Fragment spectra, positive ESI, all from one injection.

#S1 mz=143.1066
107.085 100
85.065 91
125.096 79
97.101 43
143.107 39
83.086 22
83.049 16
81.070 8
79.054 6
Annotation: Likely formula C8H14O2 ([M+H]+, ion C8H15O2+). (p = 0.80). RT = 0.9 min.
Fragment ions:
- m/z 143.107 C8H15O2+ (precursor)
- m/z 125.096 C8H13O+ (loss of H2O)
- m/z 107.085 C8H11+ (loss of 2 H2O)
- m/z 97.101 C7H13+ (loss of CH2O2)
- m/z 85.065 C5H9O+ (loss of C3H6O)
- m/z 83.086 C6H11+ (loss of C2H4O2)
- m/z 83.049 C5H7O+ (loss of C3H8O)
- m/z 81.070 C6H9+ (loss of C2H6O2)
- m/z 79.054 C6H7+ (loss of C2H8O2)

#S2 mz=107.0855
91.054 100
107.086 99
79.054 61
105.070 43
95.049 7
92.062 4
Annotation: The ion is C8H11+. (p = 1.00). RT = 1.0 min.
Fragment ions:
- m/z 107.086 C8H11+ (precursor)
- m/z 91.054 C7H7+ (loss of CH4)
- m/z 79.054 C6H7+ (loss of C2H4)

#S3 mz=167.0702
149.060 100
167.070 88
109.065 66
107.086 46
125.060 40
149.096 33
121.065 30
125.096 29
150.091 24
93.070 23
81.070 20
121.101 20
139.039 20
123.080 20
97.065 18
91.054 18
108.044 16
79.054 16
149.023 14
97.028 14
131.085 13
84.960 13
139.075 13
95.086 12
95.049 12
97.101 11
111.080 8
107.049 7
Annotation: The ion is C9H11O3+. (p = 1.00). RT = 1.0 min.
Fragment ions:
- m/z 167.070 C9H11O3+ (precursor)
- m/z 149.060 C9H9O2+ (loss of H2O)
- m/z 139.075 C8H11O2+ (loss of CO)
- m/z 139.039 C7H7O3+ (loss of C2H4)
- m/z 125.060 C7H9O2+ (loss of C2H2O)
- m/z 123.080 C8H11O+ (loss of CO2)
- m/z 121.065 C8H9O+ (loss of CH2O2)
- m/z 111.080 C7H11O+ (loss of C2O2)
- m/z 109.065 C7H9O+ (loss of C2H2O2)
- m/z 107.049 C7H7O+ (loss of C2H4O2)
- m/z 97.065 C6H9O+ (loss of C3H2O2)
- m/z 97.028 C5H5O2+ (loss of C4H6O)
- m/z 95.086 C7H11+ (loss of C2O3)
- m/z 95.049 C6H7O+ (loss of C3H4O2)
- m/z 93.070 C7H9+ (loss of C2H2O3)
- m/z 91.054 C7H7+ (loss of C2H4O3)
- m/z 81.070 C6H9+ (loss of C3H2O3)
- m/z 79.054 C6H7+ (loss of C3H4O3)

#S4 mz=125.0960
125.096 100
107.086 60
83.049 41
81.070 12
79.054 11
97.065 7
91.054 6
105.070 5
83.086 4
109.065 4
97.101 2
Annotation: The ion is C8H13O+. Class: Organooxygen compounds. (p = 1.00). RT = 0.9 min.
Fragment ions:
- m/z 125.096 C8H13O+ (precursor)
- m/z 109.065 C7H9O+ (loss of CH4)
- m/z 107.086 C8H11+ (loss of H2O)
- m/z 97.101 C7H13+ (loss of CO)
- m/z 97.065 C6H9O+ (loss of C2H4)
- m/z 91.054 C7H7+ (loss of CH6O)
- m/z 83.086 C6H11+ (loss of C2H2O)
- m/z 83.049 C5H7O+ (loss of C3H6)
- m/z 81.070 C6H9+ (loss of C2H4O)
- m/z 79.054 C6H7+ (loss of C2H6O)

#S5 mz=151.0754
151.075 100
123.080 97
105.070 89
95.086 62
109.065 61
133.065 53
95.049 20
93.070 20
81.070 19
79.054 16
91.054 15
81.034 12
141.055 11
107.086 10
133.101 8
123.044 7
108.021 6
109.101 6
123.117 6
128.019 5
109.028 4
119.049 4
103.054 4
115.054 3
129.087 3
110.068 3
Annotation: The ion is C9H11O2+. (p = 1.00). RT = 1.0 min.
Fragment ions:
- m/z 151.075 C9H11O2+ (precursor)
- m/z 133.065 C9H9O+ (loss of H2O)
- m/z 123.080 C8H11O+ (loss of CO)
- m/z 123.044 C7H7O2+ (loss of C2H4)
- m/z 109.065 C7H9O+ (loss of C2H2O)
- m/z 109.028 C6H5O2+ (loss of C3H6)
- m/z 107.086 C8H11+ (loss of CO2)
- m/z 105.070 C8H9+ (loss of CH2O2)
- m/z 95.086 C7H11+ (loss of C2O2)
- m/z 95.049 C6H7O+ (loss of C3H4O)
- m/z 93.070 C7H9+ (loss of C2H2O2)
- m/z 91.054 C7H7+ (loss of C2H4O2)
- m/z 81.070 C6H9+ (loss of C3H2O2)
- m/z 81.034 C5H5O+ (loss of C4H6O)
- m/z 79.054 C6H7+ (loss of C3H4O2)

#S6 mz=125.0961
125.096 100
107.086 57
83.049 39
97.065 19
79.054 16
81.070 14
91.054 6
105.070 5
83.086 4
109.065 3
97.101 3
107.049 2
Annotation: The ion is C8H13O+. Class: Organooxygen compounds. (p = 1.00). RT = 1.0 min.
Fragment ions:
- m/z 125.096 C8H13O+ (precursor)
- m/z 109.065 C7H9O+ (loss of CH4)
- m/z 107.086 C8H11+ (loss of H2O)
- m/z 97.101 C7H13+ (loss of CO)
- m/z 97.065 C6H9O+ (loss of C2H4)
- m/z 91.054 C7H7+ (loss of CH6O)
- m/z 83.086 C6H11+ (loss of C2H2O)
- m/z 83.049 C5H7O+ (loss of C3H6)
- m/z 81.070 C6H9+ (loss of C2H4O)
- m/z 79.054 C6H7+ (loss of C2H6O)

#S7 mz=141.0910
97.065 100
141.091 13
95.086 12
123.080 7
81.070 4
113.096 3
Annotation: The ion is C8H13O2+. (p = 1.00). RT = 1.1 min.
Fragment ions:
- m/z 141.091 C8H13O2+ (precursor)
- m/z 123.080 C8H11O+ (loss of H2O)
- m/z 97.065 C6H9O+ (loss of C2H4O)
- m/z 95.086 C7H11+ (loss of CH2O2)
- m/z 81.070 C6H9+ (loss of C2H4O2)

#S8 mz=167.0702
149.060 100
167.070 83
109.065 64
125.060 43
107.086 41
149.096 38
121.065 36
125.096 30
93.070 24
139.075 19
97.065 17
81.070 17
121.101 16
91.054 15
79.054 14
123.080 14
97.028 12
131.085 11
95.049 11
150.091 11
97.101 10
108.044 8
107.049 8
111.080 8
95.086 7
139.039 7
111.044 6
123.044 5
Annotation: The ion is C9H11O3+. (p = 1.00). RT = 0.9 min.
Fragment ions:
- m/z 167.070 C9H11O3+ (precursor)
- m/z 149.060 C9H9O2+ (loss of H2O)
- m/z 139.075 C8H11O2+ (loss of CO)
- m/z 139.039 C7H7O3+ (loss of C2H4)
- m/z 125.060 C7H9O2+ (loss of C2H2O)
- m/z 123.080 C8H11O+ (loss of CO2)
- m/z 123.044 C7H7O2+ (loss of C2H4O)
- m/z 121.065 C8H9O+ (loss of CH2O2)
- m/z 111.080 C7H11O+ (loss of C2O2)
- m/z 111.044 C6H7O2+ (loss of C3H4O)
- m/z 109.065 C7H9O+ (loss of C2H2O2)
- m/z 107.049 C7H7O+ (loss of C2H4O2)
- m/z 97.065 C6H9O+ (loss of C3H2O2)
- m/z 97.028 C5H5O2+ (loss of C4H6O)
- m/z 95.086 C7H11+ (loss of C2O3)
- m/z 95.049 C6H7O+ (loss of C3H4O2)
- m/z 93.070 C7H9+ (loss of C2H2O3)
- m/z 91.054 C7H7+ (loss of C2H4O3)
- m/z 81.070 C6H9+ (loss of C3H2O3)
- m/z 79.054 C6H7+ (loss of C3H4O3)

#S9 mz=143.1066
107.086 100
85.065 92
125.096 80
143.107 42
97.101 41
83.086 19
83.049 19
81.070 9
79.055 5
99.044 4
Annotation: Likely formula C8H14O2 ([M+H]+, ion C8H15O2+). (p = 0.80). RT = 1.0 min.
Fragment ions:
- m/z 143.107 C8H15O2+ (precursor)
- m/z 125.096 C8H13O+ (loss of H2O)
- m/z 107.086 C8H11+ (loss of 2 H2O)
- m/z 97.101 C7H13+ (loss of CH2O2)
- m/z 85.065 C5H9O+ (loss of C3H6O)
- m/z 83.086 C6H11+ (loss of C2H4O2)
- m/z 83.049 C5H7O+ (loss of C3H8O)
- m/z 81.070 C6H9+ (loss of C2H6O2)
- m/z 79.055 C6H7+ (loss of C2H8O2)

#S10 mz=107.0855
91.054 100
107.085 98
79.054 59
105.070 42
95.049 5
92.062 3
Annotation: The ion is C8H11+. (p = 1.00). RT = 0.8 min.
Fragment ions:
- m/z 107.085 C8H11+ (precursor)
- m/z 91.054 C7H7+ (loss of CH4)
- m/z 79.054 C6H7+ (loss of C2H4)

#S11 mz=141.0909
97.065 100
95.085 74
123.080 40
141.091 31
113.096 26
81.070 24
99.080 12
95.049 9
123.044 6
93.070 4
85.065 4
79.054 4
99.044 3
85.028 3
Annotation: The ion is C8H13O2+. (p = 1.00). RT = 1.2 min.
Fragment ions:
- m/z 141.091 C8H13O2+ (precursor)
- m/z 123.080 C8H11O+ (loss of H2O)
- m/z 113.096 C7H13O+ (loss of CO)
- m/z 99.080 C6H11O+ (loss of C2H2O)
- m/z 97.065 C6H9O+ (loss of C2H4O)
- m/z 95.085 C7H11+ (loss of CH2O2)
- m/z 95.049 C6H7O+ (loss of C2H6O)
- m/z 81.070 C6H9+ (loss of C2H4O2)

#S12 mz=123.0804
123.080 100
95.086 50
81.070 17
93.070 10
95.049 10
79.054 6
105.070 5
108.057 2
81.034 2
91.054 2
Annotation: The ion is C8H11O+. (p = 1.00). RT = 1.1 min.
Fragment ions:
- m/z 123.080 C8H11O+ (precursor)
- m/z 105.070 C8H9+ (loss of H2O)
- m/z 95.086 C7H11+ (loss of CO)
- m/z 95.049 C6H7O+ (loss of C2H4)
- m/z 93.070 C7H9+ (loss of CH2O)
- m/z 81.070 C6H9+ (loss of C2H2O)
- m/z 79.054 C6H7+ (loss of C2H4O)

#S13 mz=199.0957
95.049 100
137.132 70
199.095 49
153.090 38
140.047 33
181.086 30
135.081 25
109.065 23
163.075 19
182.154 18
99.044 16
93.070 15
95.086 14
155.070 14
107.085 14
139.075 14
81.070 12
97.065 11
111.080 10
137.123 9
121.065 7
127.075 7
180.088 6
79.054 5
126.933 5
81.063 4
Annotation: The ion is C10H15O4+. (p = 1.00). RT = 1.2 min.
Fragment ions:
- m/z 199.095 C10H15O4+ (precursor)
- m/z 181.086 C10H13O3+ (loss of H2O)
- m/z 163.075 C10H11O2+ (loss of 2 H2O)
- m/z 155.070 C8H11O3+ (loss of C2H4O)
- m/z 153.090 C9H13O2+ (loss of CH2O2)
- m/z 140.047 C7H8O3+•
- m/z 139.075 C8H11O2+ (loss of C2H4O2)
- m/z 135.081 C9H11O+ (loss of CH2O2 + H2O)
- m/z 127.075 C7H11O2+ (loss of C3H4O2)
- m/z 121.065 C8H9O+ (loss of C2H6O3)
- m/z 111.080 C7H11O+ (loss of C3H4O3)
- m/z 109.065 C7H9O+ (loss of C3H6O3)
- m/z 107.085 C8H11+ (loss of C2H4O4)
- m/z 99.044 C5H7O2+
- m/z 97.065 C6H9O+
- m/z 95.086 C7H11+
- m/z 95.049 C6H7O+
- m/z 93.070 C7H9+
- m/z 81.070 C6H9+
- m/z 79.054 C6H7+

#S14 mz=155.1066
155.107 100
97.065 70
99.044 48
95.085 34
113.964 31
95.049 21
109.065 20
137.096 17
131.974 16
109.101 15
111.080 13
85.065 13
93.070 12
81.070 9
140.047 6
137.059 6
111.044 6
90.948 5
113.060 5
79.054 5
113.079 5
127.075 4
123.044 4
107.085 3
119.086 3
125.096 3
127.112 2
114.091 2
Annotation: Likely formula C9H14O2 ([M+H]+, ion C9H15O2+). (p = 0.85). RT = 1.0 min.
Fragment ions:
- m/z 155.107 C9H15O2+ (precursor)
- m/z 137.096 C9H13O+ (loss of H2O)
- m/z 127.075 C7H11O2+ (loss of C2H4)
- m/z 113.060 C6H9O2+ (loss of C3H6)
- m/z 111.080 C7H11O+ (loss of C2H4O)
- m/z 111.044 C6H7O2+ (loss of C3H8)
- m/z 109.101 C8H13+ (loss of CH2O2)
- m/z 109.065 C7H9O+ (loss of C2H6O)
- m/z 107.085 C8H11+ (loss of CH4O2)
- m/z 99.044 C5H7O2+ (loss of C4H8)
- m/z 97.065 C6H9O+ (loss of C3H6O)
- m/z 95.085 C7H11+ (loss of C2H4O2)
- m/z 95.049 C6H7O+ (loss of C3H8O)
- m/z 93.070 C7H9+ (loss of C2H6O2)
- m/z 85.065 C5H9O+ (loss of C4H6O)
- m/z 81.070 C6H9+ (loss of C3H6O2)
- m/z 79.054 C6H7+ (loss of C3H8O2)

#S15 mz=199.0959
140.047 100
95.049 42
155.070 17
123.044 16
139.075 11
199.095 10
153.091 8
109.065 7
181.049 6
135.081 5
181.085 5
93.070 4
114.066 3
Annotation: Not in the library, but it fragments like a known compound (COc1cc(O)c(C(C)=O)cc1OC) offset by +2.0157 = +H2. Ion C10H15O4+, neutral C10H14O4. Treat the relationship as a lead only. RT = 0.8 min.
Fragment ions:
- m/z 199.095 C10H15O4+ (precursor)
- m/z 181.085 C10H13O3+ (loss of H2O)
- m/z 155.070 C8H11O3+ (loss of C2H4O)
- m/z 153.091 C9H13O2+ (loss of CH2O2)
- m/z 140.047 C7H8O3+•
- m/z 123.044 C7H7O2+ (loss of C3H8O2)
- m/z 95.049 C6H7O+

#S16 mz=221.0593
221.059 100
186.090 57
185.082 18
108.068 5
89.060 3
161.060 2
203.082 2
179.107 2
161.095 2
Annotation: Likely formula C10H9ClN4 ([M+H]+, ion C10H10ClN4+). (p = 0.96). RT = 0.8 min.
Fragment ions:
- m/z 221.059 C10H10ClN4+ (precursor)
- m/z 186.090 C10H10N4+•
- m/z 185.082 C10H9N4+ (loss of HCl)
Ranked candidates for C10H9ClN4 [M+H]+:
- 29% 4-N-(6-chloropyridazin-3-yl)benzene-1,4-diamine, Nc1ccc(Nc2ccc(Cl)nn2)cc1
- 4% 4-N-(5-chloropyrimidin-2-yl)benzene-1,4-diamine, Nc1ccc(Nc2ncc(Cl)cn2)cc1
- 3% Nc1ccc(Nc2nccc(Cl)n2)cc1 (in silico)
- 64% other

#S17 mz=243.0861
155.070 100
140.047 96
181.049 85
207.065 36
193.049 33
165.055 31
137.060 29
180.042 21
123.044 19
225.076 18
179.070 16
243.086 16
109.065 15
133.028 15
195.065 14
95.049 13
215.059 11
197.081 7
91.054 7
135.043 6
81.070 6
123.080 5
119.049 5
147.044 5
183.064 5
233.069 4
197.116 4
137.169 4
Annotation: Likely formula C11H14O6 ([M+H]+, ion C11H15O6+). Class: Organooxygen compounds. (p = 1.00). RT = 1.0 min.
Fragment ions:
- m/z 243.086 C11H15O6+ (precursor)
- m/z 225.076 C11H13O5+ (loss of H2O)
- m/z 207.065 C11H11O4+ (loss of 2 H2O)
- m/z 197.081 C10H13O4+ (loss of CH2O2)
- m/z 195.065 C10H11O4+ (loss of CH4O2)
- m/z 193.049 C10H9O4+ (loss of CH6O2)
- m/z 183.064 C9H11O4+ (loss of C2H4O2)
- m/z 181.049 C9H9O4+ (loss of C2H6O2)
- m/z 180.042 C9H8O4+•
- m/z 179.070 C10H11O3+ (loss of CH2O2 + H2O)
- m/z 165.055 C9H9O3+ (loss of C2H6O3)
- m/z 155.070 C8H11O3+ (loss of C3H4O3)
- m/z 147.044 C9H7O2+ (loss of C2H8O4)
- m/z 140.047 C7H8O3+•
- m/z 137.060 C8H9O2+
- m/z 135.043 C8H7O2+
- m/z 133.028 C8H5O2+
- m/z 123.080 C8H11O+
- m/z 123.044 C7H7O2+
- m/z 119.049 C8H7O+
- m/z 109.065 C7H9O+
- m/z 95.049 C6H7O+
- m/z 91.054 C7H7+
- m/z 81.070 C6H9+
Ranked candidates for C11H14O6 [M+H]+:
- 48% 2,3-dihydroxy-1-(4-hydroxy-3,5-dimethoxyphenyl)propan-1-one, COc1cc(C(=O)C(O)CO)cc(OC)c1O
- 4% methyl 2-hydroxy-2-(4-hydroxy-3,5-dimethoxyphenyl)acetate, COC(=O)C(O)c1cc(OC)c(O)c(OC)c1
- 48% other

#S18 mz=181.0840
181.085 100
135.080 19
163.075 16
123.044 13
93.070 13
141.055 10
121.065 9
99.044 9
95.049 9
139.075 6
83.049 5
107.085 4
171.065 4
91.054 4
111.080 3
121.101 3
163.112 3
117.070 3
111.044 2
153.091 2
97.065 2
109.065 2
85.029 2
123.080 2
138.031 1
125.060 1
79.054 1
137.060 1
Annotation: The ion is C10H13O3+. (p = 0.91). RT = 1.1 min.
Fragment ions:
- m/z 181.085 C10H13O3+ (precursor)
- m/z 163.075 C10H11O2+ (loss of H2O)
- m/z 153.091 C9H13O2+ (loss of CO)
- m/z 141.055 C7H9O3+ (loss of C3H4)
- m/z 139.075 C8H11O2+ (loss of C2H2O)
- m/z 137.060 C8H9O2+ (loss of C2H4O)
- m/z 135.080 C9H11O+ (loss of CH2O2)
- m/z 125.060 C7H9O2+ (loss of C3H4O)
- m/z 123.080 C8H11O+ (loss of C2H2O2)
- m/z 123.044 C7H7O2+ (loss of C3H6O)
- m/z 121.065 C8H9O+ (loss of C2H4O2)
- m/z 117.070 C9H9+ (loss of CH2O2 + H2O)
- m/z 111.080 C7H11O+ (loss of C3H2O2)
- m/z 111.044 C6H7O2+ (loss of C4H6O)
- m/z 109.065 C7H9O+ (loss of C3H4O2)
- m/z 107.085 C8H11+ (loss of C2H2O3)
- m/z 99.044 C5H7O2+ (loss of C5H6O)
- m/z 97.065 C6H9O+ (loss of C4H4O2)
- m/z 95.049 C6H7O+ (loss of C4H6O2)
- m/z 93.070 C7H9+ (loss of C3H4O3)
- m/z 91.054 C7H7+ (loss of C3H6O3)
- m/z 85.029 C4H5O2+ (loss of C6H8O)
- m/z 83.049 C5H7O+ (loss of C5H6O2)
- m/z 79.054 C6H7+

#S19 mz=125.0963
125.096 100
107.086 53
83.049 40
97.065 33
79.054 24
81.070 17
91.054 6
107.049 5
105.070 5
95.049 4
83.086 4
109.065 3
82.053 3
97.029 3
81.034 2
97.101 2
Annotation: The ion is C8H13O+. Class: Organooxygen compounds. (p = 1.00). RT = 1.1 min.
Fragment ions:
- m/z 125.096 C8H13O+ (precursor)
- m/z 109.065 C7H9O+ (loss of CH4)
- m/z 107.086 C8H11+ (loss of H2O)
- m/z 97.065 C6H9O+ (loss of C2H4)
- m/z 95.049 C6H7O+ (loss of C2H6)
- m/z 91.054 C7H7+ (loss of CH6O)
- m/z 83.086 C6H11+ (loss of C2H2O)
- m/z 83.049 C5H7O+ (loss of C3H6)
- m/z 81.070 C6H9+ (loss of C2H4O)
- m/z 81.034 C5H5O+ (loss of C3H8)
- m/z 79.054 C6H7+ (loss of C2H6O)

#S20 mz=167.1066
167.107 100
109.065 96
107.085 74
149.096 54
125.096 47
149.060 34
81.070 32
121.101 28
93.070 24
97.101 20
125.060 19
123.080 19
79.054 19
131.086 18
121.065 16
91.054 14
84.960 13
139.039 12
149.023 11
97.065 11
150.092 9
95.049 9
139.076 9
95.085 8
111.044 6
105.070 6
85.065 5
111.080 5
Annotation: The ion is C10H15O2+. (p = 1.00). RT = 1.1 min.
Fragment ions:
- m/z 167.107 C10H15O2+ (precursor)
- m/z 149.096 C10H13O+ (loss of H2O)
- m/z 139.076 C8H11O2+ (loss of C2H4)
- m/z 131.086 C10H11+ (loss of 2 H2O)
- m/z 125.096 C8H13O+ (loss of C2H2O)
- m/z 125.060 C7H9O2+ (loss of C3H6)
- m/z 123.080 C8H11O+ (loss of C2H4O)
- m/z 121.101 C9H13+ (loss of CH2O2)
- m/z 121.065 C8H9O+ (loss of C2H6O)
- m/z 111.080 C7H11O+ (loss of C3H4O)
- m/z 111.044 C6H7O2+ (loss of C4H8)
- m/z 109.065 C7H9O+ (loss of C3H6O)
- m/z 107.085 C8H11+ (loss of C2H4O2)
- m/z 105.070 C8H9+ (loss of C2H6O2)
- m/z 97.101 C7H13+ (loss of C3H2O2)
- m/z 97.065 C6H9O+ (loss of C4H6O)
- m/z 95.085 C7H11+ (loss of C3H4O2)
- m/z 95.049 C6H7O+ (loss of C4H8O)
- m/z 93.070 C7H9+ (loss of C3H6O2)
- m/z 91.054 C7H7+ (loss of C3H8O2)
- m/z 85.065 C5H9O+ (loss of C5H6O)
- m/z 81.070 C6H9+ (loss of C4H6O2)
- m/z 79.054 C6H7+ (loss of C4H8O2)

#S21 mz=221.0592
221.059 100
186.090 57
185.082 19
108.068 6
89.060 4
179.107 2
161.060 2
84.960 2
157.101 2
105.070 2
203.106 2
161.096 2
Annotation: Likely formula C10H9ClN4 ([M+H]+, ion C10H10ClN4+). (p = 0.95). RT = 0.9 min.
Fragment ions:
- m/z 221.059 C10H10ClN4+ (precursor)
- m/z 186.090 C10H10N4+•
- m/z 185.082 C10H9N4+ (loss of HCl)
- m/z 108.068 C6H8N2+•
Ranked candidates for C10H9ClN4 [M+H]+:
- 29% 4-N-(6-chloropyridazin-3-yl)benzene-1,4-diamine, Nc1ccc(Nc2ccc(Cl)nn2)cc1
- 4% 4-N-(5-chloropyrimidin-2-yl)benzene-1,4-diamine, Nc1ccc(Nc2ncc(Cl)cn2)cc1
- 3% Nc1ccc(Nc2nccc(Cl)n2)cc1 (in silico)
- 64% other

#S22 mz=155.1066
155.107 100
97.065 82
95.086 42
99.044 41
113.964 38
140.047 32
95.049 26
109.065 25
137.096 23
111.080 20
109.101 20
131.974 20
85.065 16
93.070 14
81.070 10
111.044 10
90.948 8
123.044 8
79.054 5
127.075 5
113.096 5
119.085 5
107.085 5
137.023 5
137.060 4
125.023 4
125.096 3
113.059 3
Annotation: The ion is C9H15O2+. (p = 1.00). RT = 0.9 min.
Fragment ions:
- m/z 155.107 C9H15O2+ (precursor)
- m/z 137.096 C9H13O+ (loss of H2O)
- m/z 127.075 C7H11O2+ (loss of C2H4)
- m/z 119.085 C9H11+ (loss of 2 H2O)
- m/z 113.096 C7H13O+ (loss of C2H2O)
- m/z 111.080 C7H11O+ (loss of C2H4O)
- m/z 111.044 C6H7O2+ (loss of C3H8)
- m/z 109.101 C8H13+ (loss of CH2O2)
- m/z 109.065 C7H9O+ (loss of C2H6O)
- m/z 107.085 C8H11+ (loss of CH4O2)
- m/z 99.044 C5H7O2+ (loss of C4H8)
- m/z 97.065 C6H9O+ (loss of C3H6O)
- m/z 95.086 C7H11+ (loss of C2H4O2)
- m/z 95.049 C6H7O+ (loss of C3H8O)
- m/z 93.070 C7H9+ (loss of C2H6O2)
- m/z 85.065 C5H9O+ (loss of C4H6O)
- m/z 81.070 C6H9+ (loss of C3H6O2)
- m/z 79.054 C6H7+ (loss of C3H8O2)

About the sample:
Species named by the depositors: Homo sapiens
Instrument: Q Exactive
Run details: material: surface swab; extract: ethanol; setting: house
Data set: Homechem LCMS data
